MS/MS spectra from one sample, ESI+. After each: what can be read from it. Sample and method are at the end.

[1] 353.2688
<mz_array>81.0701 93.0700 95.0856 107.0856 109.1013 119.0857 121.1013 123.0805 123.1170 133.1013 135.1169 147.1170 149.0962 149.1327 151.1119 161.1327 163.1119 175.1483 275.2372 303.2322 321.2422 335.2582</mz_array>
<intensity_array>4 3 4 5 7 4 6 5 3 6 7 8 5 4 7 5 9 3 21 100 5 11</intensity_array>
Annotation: Ion C21H37O4+, likely [M+H]+ of C21H36O4; structure open. RT 621 s.
Fragment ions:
95.0856 = C7H11+
107.0856 = C8H11+
109.1013 = C8H13+
119.0857 = C9H11+
135.1169 = C10H15+
147.1170 = C11H15+
149.0962 = C10H13O+
149.1327 = C11H17+
151.1119 = C10H15O+
161.1327 = C12H17+
163.1119 = C11H15O+
275.2372 = C19H31O+ (loss of C2H6O3)
303.2322 = C20H31O2+ (loss of CH6O2)
321.2422 = C20H33O3+ (loss of CH4O)
335.2582 = C21H35O3+ (loss of H2O)

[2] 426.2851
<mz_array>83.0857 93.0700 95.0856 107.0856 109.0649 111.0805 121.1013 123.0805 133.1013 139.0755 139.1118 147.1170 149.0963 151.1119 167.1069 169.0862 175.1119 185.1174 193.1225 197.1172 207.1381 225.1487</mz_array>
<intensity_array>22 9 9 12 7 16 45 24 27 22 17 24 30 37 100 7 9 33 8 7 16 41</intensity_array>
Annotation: Ion C23H40NO6+, likely [M+NH4]+ of C23H36O6; structure open. RT 621 s.
Fragment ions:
83.0857 = C6H11+
93.0700 = C7H9+
95.0856 = C7H11+
107.0856 = C8H11+
109.0649 = C7H9O+
111.0805 = C7H11O+
139.0755 = C8H11O2+
139.1118 = C9H15O+
147.1170 = C11H15+
149.0963 = C10H13O+
151.1119 = C10H15O+
167.1069 = C10H15O2+
169.0862 = C9H13O3+
175.1119 = C12H15O+
185.1174 = C10H17O3+
193.1225 = C12H17O2+
197.1172 = C11H17O3+
207.1381 = C13H19O2+
225.1487 = C13H21O3+

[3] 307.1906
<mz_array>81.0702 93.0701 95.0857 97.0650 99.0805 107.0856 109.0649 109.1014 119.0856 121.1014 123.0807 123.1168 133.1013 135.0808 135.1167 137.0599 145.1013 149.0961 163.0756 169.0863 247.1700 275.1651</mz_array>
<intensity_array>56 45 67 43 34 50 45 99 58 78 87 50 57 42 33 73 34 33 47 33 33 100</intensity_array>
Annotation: The ion is C18H27O4+. RT 622 s.
Fragment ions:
81.0702 = C6H9+
93.0701 = C7H9+
95.0857 = C7H11+
97.0650 = C6H9O+
99.0805 = C6H11O+
107.0856 = C8H11+
109.0649 = C7H9O+
109.1014 = C8H13+
119.0856 = C9H11+
123.1168 = C9H15+
135.0808 = C9H11O+
135.1167 = C10H15+
137.0599 = C8H9O2+
145.1013 = C11H13+
149.0961 = C10H13O+
163.0756 = C10H11O2+
169.0863 = C9H13O3+
247.1700 = C16H23O2+ (loss of C2H4O2)
275.1651 = C17H23O3+ (loss of CH4O)

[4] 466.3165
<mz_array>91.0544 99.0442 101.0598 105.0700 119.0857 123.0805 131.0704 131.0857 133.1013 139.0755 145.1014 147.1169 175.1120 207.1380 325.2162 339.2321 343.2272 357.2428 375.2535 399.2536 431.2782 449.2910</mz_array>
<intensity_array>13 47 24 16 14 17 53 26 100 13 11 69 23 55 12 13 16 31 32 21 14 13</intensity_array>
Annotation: The ion is C26H44NO6+. RT 623 s.
Fragment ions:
91.0544 = C7H7+
99.0442 = C5H7O2+
101.0598 = C5H9O2+
105.0700 = C8H9+
119.0857 = C9H11+
131.0704 = C6H11O3+
131.0857 = C10H11+
139.0755 = C8H11O2+
145.1014 = C11H13+
147.1169 = C11H15+
175.1120 = C12H15O+
207.1380 = C13H19O2+
339.2321 = C23H31O2+
357.2428 = C23H33O3+
375.2535 = C23H35O4+ (loss of C3H9NO2)
399.2536 = C25H35O4+ (loss of CH9NO2)
449.2910 = C26H41O6+ (loss of NH3)

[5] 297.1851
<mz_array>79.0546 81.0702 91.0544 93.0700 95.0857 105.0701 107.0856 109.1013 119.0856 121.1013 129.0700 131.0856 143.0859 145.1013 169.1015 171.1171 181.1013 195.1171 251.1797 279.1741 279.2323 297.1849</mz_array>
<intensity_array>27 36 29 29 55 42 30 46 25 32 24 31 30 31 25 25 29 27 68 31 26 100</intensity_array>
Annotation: The ion is C20H25O2+. RT 624 s.
Fragment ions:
79.0546 = C6H7+
81.0702 = C6H9+
91.0544 = C7H7+
93.0700 = C7H9+
95.0857 = C7H11+
105.0701 = C8H9+
107.0856 = C8H11+
109.1013 = C8H13+
119.0856 = C9H11+
129.0700 = C10H9+
131.0856 = C10H11+
143.0859 = C11H11+
145.1013 = C11H13+
169.1015 = C13H13+
171.1171 = C13H15+
181.1013 = C14H13+
195.1171 = C15H15+
251.1797 = C19H23+ (loss of CH2O2)
279.1741 = C20H23O+ (loss of H2O)
297.1849 = precursor

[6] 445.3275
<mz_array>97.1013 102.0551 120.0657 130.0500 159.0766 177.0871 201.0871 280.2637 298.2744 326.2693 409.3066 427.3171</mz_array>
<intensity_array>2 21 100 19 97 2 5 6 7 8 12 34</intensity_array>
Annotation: Ion C23H45N2O6+, likely [M+H]+ of C23H44N2O6; structure open. RT 624 s.
Fragment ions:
102.0551 = C4H8NO2+
120.0657 = C4H10NO3+
130.0500 = C5H8NO3+
159.0766 = C6H11N2O3+
201.0871 = C8H13N2O4+
280.2637 = C18H34NO+
298.2744 = C18H36NO2+
326.2693 = C19H36NO3+
409.3066 = C23H41N2O4+ (loss of 2 H2O)
427.3171 = C23H43N2O5+ (loss of H2O)

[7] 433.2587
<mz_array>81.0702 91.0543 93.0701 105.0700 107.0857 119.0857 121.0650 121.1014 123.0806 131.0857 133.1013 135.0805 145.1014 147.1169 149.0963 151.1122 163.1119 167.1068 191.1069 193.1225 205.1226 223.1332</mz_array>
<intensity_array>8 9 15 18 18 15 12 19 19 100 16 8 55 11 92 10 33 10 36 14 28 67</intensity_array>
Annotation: The ion is C25H37O6+. RT 625 s.
Fragment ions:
81.0702 = C6H9+
91.0543 = C7H7+
93.0701 = C7H9+
105.0700 = C8H9+
107.0857 = C8H11+
119.0857 = C9H11+
121.0650 = C8H9O+
131.0857 = C10H11+
135.0805 = C9H11O+
145.1014 = C11H13+
147.1169 = C11H15+
149.0963 = C10H13O+
151.1122 = C10H15O+
163.1119 = C11H15O+
167.1068 = C10H15O2+
191.1069 = C12H15O2+
193.1225 = C12H17O2+
205.1226 = C13H17O2+
223.1332 = C13H19O3+

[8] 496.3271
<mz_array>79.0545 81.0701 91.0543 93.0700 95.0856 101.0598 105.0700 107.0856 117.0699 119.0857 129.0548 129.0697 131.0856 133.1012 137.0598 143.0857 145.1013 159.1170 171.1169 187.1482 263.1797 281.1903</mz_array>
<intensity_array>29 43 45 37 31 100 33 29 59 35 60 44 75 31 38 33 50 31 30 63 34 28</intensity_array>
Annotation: Ion C27H46NO7+, likely [M+NH4]+ of C27H42O7; structure open. RT 625 s.
Fragment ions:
79.0545 = C6H7+
81.0701 = C6H9+
91.0543 = C7H7+
93.0700 = C7H9+
95.0856 = C7H11+
101.0598 = C5H9O2+
105.0700 = C8H9+
107.0856 = C8H11+
117.0699 = C9H9+
119.0857 = C9H11+
129.0548 = C6H9O3+
129.0697 = C10H9+
131.0856 = C10H11+
137.0598 = C8H9O2+
143.0857 = C11H11+
145.1013 = C11H13+
159.1170 = C12H15+
171.1169 = C13H15+
187.1482 = C14H19+
263.1797 = C20H23+

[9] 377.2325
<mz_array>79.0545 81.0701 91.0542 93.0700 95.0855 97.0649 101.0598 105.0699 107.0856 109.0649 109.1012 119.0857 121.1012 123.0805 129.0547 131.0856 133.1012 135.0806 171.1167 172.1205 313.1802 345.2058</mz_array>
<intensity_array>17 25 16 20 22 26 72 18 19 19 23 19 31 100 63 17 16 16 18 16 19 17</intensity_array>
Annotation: The ion is C22H33O5+. RT 626 s.
Fragment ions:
79.0545 = C6H7+
81.0701 = C6H9+
91.0542 = C7H7+
93.0700 = C7H9+
95.0855 = C7H11+
97.0649 = C6H9O+
101.0598 = C5H9O2+
105.0699 = C8H9+
107.0856 = C8H11+
109.0649 = C7H9O+
109.1012 = C8H13+
119.0857 = C9H11+
129.0547 = C6H9O3+
131.0856 = C10H11+
135.0806 = C9H11O+
171.1167 = C13H15+
313.1802 = C20H25O3+ (loss of C2H8O2)
345.2058 = C21H29O4+ (loss of CH4O)

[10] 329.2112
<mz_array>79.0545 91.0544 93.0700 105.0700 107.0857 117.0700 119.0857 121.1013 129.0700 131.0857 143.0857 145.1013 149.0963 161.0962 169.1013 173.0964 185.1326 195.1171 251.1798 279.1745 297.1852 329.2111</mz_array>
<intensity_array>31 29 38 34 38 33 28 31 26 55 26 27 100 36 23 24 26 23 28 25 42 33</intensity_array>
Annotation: The ion is C21H29O3+. RT 626 s.
Fragment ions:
79.0545 = C6H7+
91.0544 = C7H7+
93.0700 = C7H9+
105.0700 = C8H9+
107.0857 = C8H11+
117.0700 = C9H9+
119.0857 = C9H11+
129.0700 = C10H9+
131.0857 = C10H11+
143.0857 = C11H11+
145.1013 = C11H13+
149.0963 = C10H13O+
161.0962 = C11H13O+
169.1013 = C13H13+
173.0964 = C12H13O+
185.1326 = C14H17+
195.1171 = C15H15+
251.1798 = C19H23+ (loss of C2H6O3)
279.1745 = C20H23O+ (loss of CH6O2)
297.1852 = C20H25O2+ (loss of CH4O)
329.2111 = precursor

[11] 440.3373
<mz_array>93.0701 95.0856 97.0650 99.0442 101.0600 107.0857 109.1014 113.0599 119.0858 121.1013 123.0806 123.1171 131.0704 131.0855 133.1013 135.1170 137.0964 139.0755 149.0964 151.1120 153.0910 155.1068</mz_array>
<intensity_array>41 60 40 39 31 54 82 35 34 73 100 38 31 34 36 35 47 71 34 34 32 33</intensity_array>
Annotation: Ion C25H46NO5+, likely [M+NH4]+ of C25H42O5; structure open. RT 627 s.
Fragment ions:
93.0701 = C7H9+
95.0856 = C7H11+
97.0650 = C6H9O+
99.0442 = C5H7O2+
101.0600 = C5H9O2+
107.0857 = C8H11+
109.1014 = C8H13+
113.0599 = C6H9O2+
119.0858 = C9H11+
123.1171 = C9H15+
131.0704 = C6H11O3+
131.0855 = C10H11+
135.1170 = C10H15+
137.0964 = C9H13O+
139.0755 = C8H11O2+
149.0964 = C10H13O+
151.1120 = C10H15O+
153.0910 = C9H13O2+
155.1068 = C9H15O2+

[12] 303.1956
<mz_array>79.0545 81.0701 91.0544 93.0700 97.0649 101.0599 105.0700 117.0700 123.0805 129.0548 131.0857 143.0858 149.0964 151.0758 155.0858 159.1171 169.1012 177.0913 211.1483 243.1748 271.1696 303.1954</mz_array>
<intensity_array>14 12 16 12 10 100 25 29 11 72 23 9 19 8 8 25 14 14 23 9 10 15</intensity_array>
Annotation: The ion is C19H27O3+. RT 628 s.
Fragment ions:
79.0545 = C6H7+
81.0701 = C6H9+
91.0544 = C7H7+
93.0700 = C7H9+
97.0649 = C6H9O+
101.0599 = C5H9O2+
105.0700 = C8H9+
117.0700 = C9H9+
129.0548 = C6H9O3+
131.0857 = C10H11+
143.0858 = C11H11+
149.0964 = C10H13O+
151.0758 = C9H11O2+
155.0858 = C12H11+
159.1171 = C12H15+
169.1012 = C13H13+
177.0913 = C11H13O2+
211.1483 = C16H19+ (loss of C3H8O3)
243.1748 = C17H23O+ (loss of C2H4O2)
271.1696 = C18H23O2+ (loss of CH4O)
303.1954 = precursor

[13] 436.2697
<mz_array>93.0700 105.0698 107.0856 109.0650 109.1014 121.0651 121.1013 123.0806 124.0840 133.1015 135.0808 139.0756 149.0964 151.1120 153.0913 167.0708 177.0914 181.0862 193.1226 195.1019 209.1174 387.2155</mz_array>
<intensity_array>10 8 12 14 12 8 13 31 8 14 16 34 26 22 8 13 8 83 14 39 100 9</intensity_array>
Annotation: Ion C24H38NO6+, likely [M+NH4]+ of C24H34O6; structure open. RT 629 s.
Fragment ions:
93.0700 = C7H9+
105.0698 = C8H9+
107.0856 = C8H11+
109.0650 = C7H9O+
109.1014 = C8H13+
121.0651 = C8H9O+
135.0808 = C9H11O+
139.0756 = C8H11O2+
149.0964 = C10H13O+
151.1120 = C10H15O+
153.0913 = C9H13O2+
167.0708 = C9H11O3+
177.0914 = C11H13O2+
181.0862 = C10H13O3+
193.1226 = C12H17O2+
195.1019 = C11H15O3+
209.1174 = C12H17O3+

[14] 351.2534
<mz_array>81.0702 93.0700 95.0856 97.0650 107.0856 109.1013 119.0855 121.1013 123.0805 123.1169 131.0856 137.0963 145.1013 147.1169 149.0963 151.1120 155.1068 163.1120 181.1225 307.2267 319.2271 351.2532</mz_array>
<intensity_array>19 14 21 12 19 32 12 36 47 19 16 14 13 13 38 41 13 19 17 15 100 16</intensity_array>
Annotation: Ion C21H35O4+, likely [M+H]+ of C21H34O4; structure open. RT 629 s.
Fragment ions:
81.0702 = C6H9+
93.0700 = C7H9+
95.0856 = C7H11+
97.0650 = C6H9O+
107.0856 = C8H11+
109.1013 = C8H13+
119.0855 = C9H11+
123.1169 = C9H15+
131.0856 = C10H11+
137.0963 = C9H13O+
145.1013 = C11H13+
147.1169 = C11H15+
149.0963 = C10H13O+
151.1120 = C10H15O+
155.1068 = C9H15O2+
163.1120 = C11H15O+
181.1225 = C11H17O2+
307.2267 = C19H31O3+ (loss of C2H4O)
319.2271 = C20H31O3+ (loss of CH4O)
351.2532 = precursor

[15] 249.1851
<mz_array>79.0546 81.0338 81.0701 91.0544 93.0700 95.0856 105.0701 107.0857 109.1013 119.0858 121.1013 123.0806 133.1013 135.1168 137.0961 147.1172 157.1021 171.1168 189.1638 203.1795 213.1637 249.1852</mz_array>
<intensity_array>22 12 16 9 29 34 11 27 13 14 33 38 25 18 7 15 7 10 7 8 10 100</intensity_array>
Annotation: The ion is C16H25O2+. RT 630 s.
Fragment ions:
79.0546 = C6H7+
81.0338 = C5H5O+
81.0701 = C6H9+
91.0544 = C7H7+
93.0700 = C7H9+
95.0856 = C7H11+
105.0701 = C8H9+
107.0857 = C8H11+
109.1013 = C8H13+
119.0858 = C9H11+
135.1168 = C10H15+
137.0961 = C9H13O+
147.1172 = C11H15+
171.1168 = C13H15+ (loss of C3H10O2)
189.1638 = C14H21+ (loss of C2H4O2)
203.1795 = C15H23+ (loss of CH2O2)
213.1637 = C16H21+ (loss of 2 H2O)
249.1852 = precursor

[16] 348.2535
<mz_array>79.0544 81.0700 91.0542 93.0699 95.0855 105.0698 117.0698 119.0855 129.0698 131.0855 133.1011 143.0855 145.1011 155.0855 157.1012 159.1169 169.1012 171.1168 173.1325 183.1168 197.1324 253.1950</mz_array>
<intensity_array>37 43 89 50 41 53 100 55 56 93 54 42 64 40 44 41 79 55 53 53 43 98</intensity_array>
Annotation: The ion is C21H34NO3+. RT 631 s.
Fragment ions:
79.0544 = C6H7+
81.0700 = C6H9+
91.0542 = C7H7+
93.0699 = C7H9+
95.0855 = C7H11+
105.0698 = C8H9+
117.0698 = C9H9+
119.0855 = C9H11+
129.0698 = C10H9+
131.0855 = C10H11+
143.0855 = C11H11+
145.1011 = C11H13+
155.0855 = C12H11+
157.1012 = C12H13+
159.1169 = C12H15+
169.1012 = C13H13+
171.1168 = C13H15+
173.1325 = C13H17+
183.1168 = C14H15+
253.1950 = C19H25+ (loss of C2H9NO3)

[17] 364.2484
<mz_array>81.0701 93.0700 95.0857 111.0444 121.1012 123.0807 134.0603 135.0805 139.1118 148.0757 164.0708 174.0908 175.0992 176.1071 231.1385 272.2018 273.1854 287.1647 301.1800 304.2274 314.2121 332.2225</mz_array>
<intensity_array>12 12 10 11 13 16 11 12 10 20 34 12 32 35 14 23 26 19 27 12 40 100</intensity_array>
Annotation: The ion is C21H34NO4+. RT 632 s.
Fragment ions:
81.0701 = C6H9+
93.0700 = C7H9+
95.0857 = C7H11+
111.0444 = C6H7O2+
134.0603 = C8H8NO+
135.0805 = C9H11O+
139.1118 = C9H15O+
148.0757 = C9H10NO+
164.0708 = C9H10NO2+
174.0908 = C11H12NO+
175.0992 = C11H13NO+•
176.1071 = C11H14NO+
231.1385 = C15H19O2+
272.2018 = C18H26NO+ (loss of C3H8O3)
273.1854 = C18H25O2+ (loss of C3H9NO2)
287.1647 = C18H23O3+ (loss of C3H11NO)
301.1800 = C19H25O3+ (loss of C2H9NO)
304.2274 = C19H30NO2+ (loss of C2H4O2)
314.2121 = C20H28NO2+ (loss of CH6O2)
332.2225 = C20H30NO3+ (loss of CH4O)

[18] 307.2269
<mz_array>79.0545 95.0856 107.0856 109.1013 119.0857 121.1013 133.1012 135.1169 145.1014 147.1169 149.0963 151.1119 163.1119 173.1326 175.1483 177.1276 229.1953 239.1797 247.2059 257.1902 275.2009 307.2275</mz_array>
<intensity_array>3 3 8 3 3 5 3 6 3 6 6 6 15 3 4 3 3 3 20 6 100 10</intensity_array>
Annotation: Ion C19H31O3+, likely [M+H]+ of C19H30O3; structure open. RT 633 s.
Fragment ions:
107.0856 = C8H11+
135.1169 = C10H15+
147.1169 = C11H15+
149.0963 = C10H13O+
151.1119 = C10H15O+
163.1119 = C11H15O+
247.2059 = C17H27O+ (loss of C2H4O2)
257.1902 = C18H25O+ (loss of CH6O2)
275.2009 = C18H27O2+ (loss of CH4O)
307.2275 = precursor

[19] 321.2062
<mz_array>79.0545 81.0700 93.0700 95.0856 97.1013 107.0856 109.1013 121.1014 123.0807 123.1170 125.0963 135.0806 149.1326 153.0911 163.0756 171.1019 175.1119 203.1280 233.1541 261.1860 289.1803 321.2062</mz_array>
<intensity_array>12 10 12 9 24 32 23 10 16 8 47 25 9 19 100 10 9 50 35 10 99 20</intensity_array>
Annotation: Ion C19H29O4+, likely [M+H]+ of C19H28O4; structure open. RT 633 s.
Fragment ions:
79.0545 = C6H7+
81.0700 = C6H9+
93.0700 = C7H9+
95.0856 = C7H11+
97.1013 = C7H13+
107.0856 = C8H11+
109.1013 = C8H13+
123.1170 = C9H15+
125.0963 = C8H13O+
135.0806 = C9H11O+
149.1326 = C11H17+
153.0911 = C9H13O2+
163.0756 = C10H11O2+
171.1019 = C9H15O3+
175.1119 = C12H15O+
203.1280 = C10H19O4+
233.1541 = C15H21O2+ (loss of C4H8O2)
261.1860 = C17H25O2+ (loss of C2H4O2)
289.1803 = C18H25O3+ (loss of CH4O)
321.2062 = precursor

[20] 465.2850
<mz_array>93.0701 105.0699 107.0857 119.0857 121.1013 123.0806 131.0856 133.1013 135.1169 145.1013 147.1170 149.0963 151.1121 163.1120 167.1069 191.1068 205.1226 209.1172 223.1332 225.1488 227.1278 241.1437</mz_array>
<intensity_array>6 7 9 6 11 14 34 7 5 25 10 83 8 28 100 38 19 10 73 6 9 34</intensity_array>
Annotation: The ion is C26H41O7+. RT 634 s.
Fragment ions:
93.0701 = C7H9+
105.0699 = C8H9+
107.0857 = C8H11+
119.0857 = C9H11+
131.0856 = C10H11+
135.1169 = C10H15+
145.1013 = C11H13+
147.1170 = C11H15+
149.0963 = C10H13O+
151.1121 = C10H15O+
163.1120 = C11H15O+
167.1069 = C10H15O2+
191.1068 = C12H15O2+
205.1226 = C13H17O2+
209.1172 = C12H17O3+
223.1332 = C13H19O3+
225.1488 = C13H21O3+
227.1278 = C12H19O4+
241.1437 = C13H21O4+

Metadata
Organism or sample type: Pseudo-nitzschia cuspidata
MS platform: Q Exactive
Sample metadata: treatment: jasmonic acid; method: Q Exactive
Project: 220420 PcuspJA EnvMetabOrbi
